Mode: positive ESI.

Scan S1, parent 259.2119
259.211:999[C12H27N4O2+ precursor] 242.185:158[C12H24N3O2+] 210.159:433[C11H20N3O+] 200.163:491[C11H22NO2+] 168.137:976[C10H18NO+] 114.127:42[C7H16N+] 114.065:716[C4H8N3O+] 60.055:204
Call: Likely formula C12H26N4O2 ([M+H]+, ion C12H27N4O2+). Class: Carboxylic acids and derivatives. Eluted at 263 s.

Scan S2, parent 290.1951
272.184:47[C14H26NO4+] 229.142:760[C12H21O4+] 218.054:109 190.158:50[C13H20N+] 106.085:200[C4H12NO2+] 88.075:999[C4H10NO+] 70.064:41[C4H8N+]
Call: Likely formula C14H27NO5 ([M+H]+, ion C14H28NO5+). Eluted at 263 s.
Possible structures for C14H27NO5 [M+H]+ (probability): 0.11 O=C(O)CCCCCCCCC(=O)OCCNCCO (in silico) | 0.89 something else

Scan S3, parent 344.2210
344.220:999[C21H30NO3+ precursor] 301.234:63 300.231:270[C20H30NO+] 202.158:17[C14H20N+] 177.150:17
Call: Ion formula C21H30NO3+; adduct and structure open. Class: Pyridines and derivatives. Eluted at 267 s.
Possible structures for C21H29NO3 [M+H]+ (probability): 0.30 CCc1cc(CCC2(C3CCCC3)CC(=O)CC(=O)O2)cc(CC)n1 | 0.70 something else

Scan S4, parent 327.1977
327.197:999[C18H31O3S+ precursor] 309.187:672[C18H29O2S+] 295.171:200[C17H27O2S+] 277.160:438[C17H25OS+] 249.166:338[C16H25S+] 241.124:351[C13H21O2S+] 239.108:135[C13H19O2S+] 235.150:279[C15H23S+] 215.178:180[C16H23+] 209.099:182[C12H17OS+] 201.163:182[C15H21+] 181.103:106[C11H17S+] 173.062:373[C8H13O2S+] 171.046:362[C8H11O2S+] 145.100:133[C11H13+] 141.036:549[C7H9OS+] 123.116:166[C9H15+] 97.010:116[C5H5S+]
Call: Ion formula C18H31O3S+; adduct and structure open. Eluted at 271 s.

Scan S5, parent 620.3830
177.110:63[C8H17O4+] 161.079:103[C7H13O4+] 133.085:277[C6H13O3+] 117.054:999[C5H9O3+] 89.059:291[C4H9O2+]
Call: Likely formula C27H54O14 ([M+NH4]+, ion C27H58NO14+). Class: Carboxylic acids and derivatives. Eluted at 278 s.
Possible structures for C27H54O14 [M+NH4]+ (probability): 0.42 CCOCCOCCOCCOCCOCCOCCOCCOCCOCCOCCOCCOCC(=O)OC | 0.58 something else

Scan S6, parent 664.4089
184.073:60 177.112:57 161.080:114[C7H13O4+] 144.065:53 133.085:328[C6H13O3+] 119.883:48 117.054:999[C5H9O3+] 89.059:331[C4H9O2+] 87.044:54[C4H7O2+] 59.049:52[C3H7O+]
Call: Likely formula C29H58O15 ([M+NH4]+, ion C29H62NO15+). Eluted at 287 s.
Possible structures for C29H58O15 [M+NH4]+ (probability): 0.17 CCOCCOCCOCCOCCOCCOCCOCCOCCOCCOCCOCCOCCOCC(=O)OC | 0.05 CCOC(=O)CCOCCOCCOCCOCCOCCOCCOCCOCCOCCOCCOCCOCCO | 0.78 something else

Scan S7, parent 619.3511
601.223:92 583.207:50 551.242:49 359.113:47 313.386:43 304.129:49 245.116:50[C15H17O3+] 191.780:46 183.096:52 161.080:104[C7H13O4+] 158.807:45 133.085:339[C6H13O3+] 117.054:999[C5H9O3+] 103.891:45 89.059:352[C4H9O2+] 87.043:70[C4H7O2+] 83.049:68[C5H7O+] 59.049:95[C3H7O+]
Call: Likely formula C27H54O15 ([M+H]+, ion C27H55O15+). Class: Carboxylic acids and derivatives. Eluted at 287 s.
Possible structures for C27H54O15 [M+H]+ (probability): 0.46 COC(=O)COCCOCCOCCOCCOCCOCCOCCOCCOCCOCCOCCOCCO | 0.15 O=C(O)CCOCCOCCOCCOCCOCCOCCOCCOCCOCCOCCOCCOCCO | 0.39 something else

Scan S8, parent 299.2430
299.243:999[C15H31N4O2+ precursor] 283.219:26 282.216:162[C15H28N3O2+] 281.232:14[C15H29N4O+] 265.189:32 264.206:30[C15H26N3O+] 241.198:22 240.195:146[C14H26NO2+] 239.211:100[C14H27N2O+] 222.184:19[C14H24NO+] 213.178:15 212.175:141[C11H22N3O+] 195.148:15[C11H19N2O+] 184.144:35[C9H18N3O+] 170.153:53[C10H20NO+] 166.133:12[C9H16N3+] 153.127:19[C10H17O+] 152.143:33[C10H18N+]
Call: Likely formula C15H30N4O2 ([M+H]+, ion C15H31N4O2+). Eluted at 290 s.

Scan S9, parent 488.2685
161.080:102[C7H13O4+] 117.054:999[C5H9O3+]
Call: Likely formula C20H38O12 ([M+NH4]+, ion C20H42NO12+). Class: Carboxylic acids and derivatives. Eluted at 297 s.
Possible structures for C20H38O12 [M+NH4]+ (probability): 0.46 COC(=O)COCCOCCOCCOCCOCCOCCOCCOCC(=O)OC | 0.08 O=C(O)CCOCCOCCOCCOCCOCCOCCOCCOCCC(=O)O | 0.46 something else

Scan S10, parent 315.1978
315.197:999[C17H31O3S+ precursor] 249.184:48[C16H25O2+] 189.163:120[C14H21+] 179.106:28[C11H15O2+] 165.163:32[C12H21+] 165.090:60[C10H13O2+] 161.026:26[C6H9O3S+] 143.015:80[C6H7O2S+] 137.132:27[C10H17+] 133.101:25[C10H13+] 131.015:51[C5H7O2S+] 123.116:31[C9H15+] 119.085:42[C9H11+] 119.015:51[C4H7O2S+] 109.100:57[C8H13+] 97.101:52[C7H13+] 95.085:58[C7H11+] 81.069:31[C6H9+]
Call: The ion is best explained as C17H31O3S+. Eluted at 307 s.

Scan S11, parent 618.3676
319.173:89[C15H27O7+] 275.147:260[C13H23O6+] 231.121:291[C11H19O5+] 201.111:116[C10H17O4+] 187.095:999[C9H15O4+] 177.111:44[C8H17O4+] 169.085:139[C9H13O3+] 143.069:47[C7H11O3+] 133.085:240[C6H13O3+] 89.059:199[C4H9O2+]
Call: Likely formula C27H52O14 ([M+NH4]+, ion C27H56NO14+). Eluted at 313 s.
Possible structures for C27H52O14 [M+NH4]+ (probability): 0.16 O=C(O)CCCCCC(=O)OCCOCCOCCOCCOCCOCCOCCOCCOCCOCCO (in silico) | 0.84 something else

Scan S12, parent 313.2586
313.258:999[C16H33N4O2+ precursor] 297.235:14 296.232:145[C16H30N3O2+] 295.248:12[C16H31N4O+] 279.204:16 278.221:20[C16H28N3O+] 255.214:8 254.210:79[C15H28NO2+] 253.226:66[C15H29N2O+] 253.123:7 236.200:9[C15H26NO+] 213.178:9 212.175:127[C11H22N3O+] 198.159:17[C10H20N3O+] 195.148:10[C11H19N2O+] 170.153:31[C10H20NO+] 153.127:7[C10H17O+] 152.143:17[C10H18N+]
Call: Likely formula C16H32N4O2 ([M+H]+, ion C16H33N4O2+). Eluted at 320 s.

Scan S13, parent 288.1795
279.021:51 256.153:566[C13H22NO4+] 244.114:51 229.141:56[C12H21O4+] 228.158:151[C12H22NO3+] 224.127:820[C12H18NO3+] 206.116:284[C12H16NO2+] 180.137:52[C11H18NO+] 161.079:67[C7H13O4+] 146.116:220[C7H16NO2+] 143.069:44[C7H11O3+] 129.090:227[C7H13O2+] 129.054:87[C6H9O3+] 114.090:999[C6H12NO+] 96.080:226[C6H10N+] 85.028:92[C4H5O2+]
Call: Ion formula C14H26NO5+; adduct and structure open. Eluted at 326 s.

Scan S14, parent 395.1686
395.167:999[C20H27O8+ precursor] 377.155:120 363.141:116[C19H23O7+] 359.148:93 351.139:78 349.167:72 345.134:75 335.150:106 331.154:75 317.136:92[C18H21O5+] 303.121:77[C17H19O5+] 299.126:93[C18H19O4+] 289.140:75 285.109:69[C17H17O4+] 275.124:77 271.131:76[C17H19O3+] 257.116:68[C16H17O3+] 215.126:237[C11H19O4+]
Call: Ion formula C20H27O8+; adduct and structure open. Eluted at 334 s.

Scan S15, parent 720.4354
333.187:51 289.162:205[C14H25O6+] 245.137:273[C12H21O5+] 227.126:61[C12H19O4+] 201.111:999[C10H17O4+] 183.101:45[C10H15O3+] 133.085:158[C6H13O3+] 89.059:174[C4H9O2+]
Call: Likely formula C32H62O16 ([M+NH4]+, ion C32H66NO16+). Eluted at 348 s.
Possible structures for C32H62O16 [M+NH4]+ (probability): 0.08 O=C(CCCCCCC(=O)OCCOCCOCCOCCOCCOCCO)OCCOCCOCCOCCOCCOCCO (in silico) | 0.08 O=C(O)CCCCCCC(=O)OCCOCCOCCOCCOCCOCCOCCOCCOCCOCCOCCOCCO (in silico) | 0.84 something else

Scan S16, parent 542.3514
347.204:55 303.178:208 259.151:200[C13H23O5+] 215.126:999[C11H19O4+] 133.085:112[C6H13O3+] 89.059:116[C4H9O2+]
Call: Likely formula C25H48O11 ([M+NH4]+, ion C25H52NO11+). Eluted at 350 s.

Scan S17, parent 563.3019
563.302:999[C25H48NaO12+ precursor] 545.238:10 465.223:5 367.153:8 239.057:20 221.115:7[C13H17O3+] 217.121:6[C14H17O2+] 184.073:7 165.931:6 161.043:49[C6H9O5+] 151.075:6[C9H11O2+] 149.096:8[C10H13O+] 143.033:31[C6H7O4+] 109.064:9[C7H9O+] 99.043:6[C5H7O2+] 96.081:7 79.020:8 53.084:6
Call: Likely formula C25H48O12 ([M+Na]+, ion C25H48NaO12+). Another ion of the same compound would help confirm this. Eluted at 357 s.

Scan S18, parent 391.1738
391.170:999[C21H27O7+ precursor] 373.244:81 373.200:49 373.162:134[C21H25O6+] 359.147:73[C20H23O6+] 359.108:44 355.151:73[C21H23O5+] 345.168:109[C20H25O5+] 331.153:102[C19H23O5+] 327.157:84[C20H23O4+] 317.138:54 313.141:98[C19H21O4+] 299.162:47[C19H23O3+] 299.126:66[C18H19O4+] 285.147:78[C18H21O3+] 271.131:59[C17H19O3+] 253.121:50[C17H17O2+] 149.022:53[C8H5O3+]
Call: Likely formula C21H26O7 ([M+H]+, ion C21H27O7+). Eluted at 359 s.

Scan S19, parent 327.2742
327.273:999[C17H35N4O2+ precursor] 311.250:32 310.247:171[C17H32N3O2+] 309.263:15[C17H33N4O+] 293.219:23 292.237:22[C17H30N3O+] 269.229:19 268.225:117[C16H30NO2+] 267.242:89[C16H31N2O+] 250.215:17[C16H28NO+] 213.178:23 212.175:217[C11H22N3O+] 195.148:17[C11H19N2O+] 194.164:21[C11H20N3+] 170.153:59[C10H20NO+] 153.127:17[C10H17O+] 152.143:36[C10H18N+]
Call: Likely formula C17H34N4O2 ([M+H]+, ion C17H35N4O2+). Eluted at 360 s.

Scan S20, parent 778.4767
347.203:46[C17H31O7+] 303.178:133[C15H27O6+] 259.152:223[C13H23O5+] 241.142:52[C13H21O4+] 215.126:999[C11H19O4+] 133.085:137[C6H13O3+] 89.059:160[C4H9O2+]
Call: Likely formula C35H68O17 ([M+NH4]+, ion C35H72NO17+). Eluted at 378 s.
Possible structures for C35H68O17 [M+NH4]+ (probability): 0.22 O=C(O)CCCCCCCC(=O)OCCOCCOCCOCCOCCOCCOCCOCCOCCOCCOCCOCCOCCO (in silico) | 0.78 something else

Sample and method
Source given for the study: environmental samples
Instrument: LTQ Orbitrap Elite
Study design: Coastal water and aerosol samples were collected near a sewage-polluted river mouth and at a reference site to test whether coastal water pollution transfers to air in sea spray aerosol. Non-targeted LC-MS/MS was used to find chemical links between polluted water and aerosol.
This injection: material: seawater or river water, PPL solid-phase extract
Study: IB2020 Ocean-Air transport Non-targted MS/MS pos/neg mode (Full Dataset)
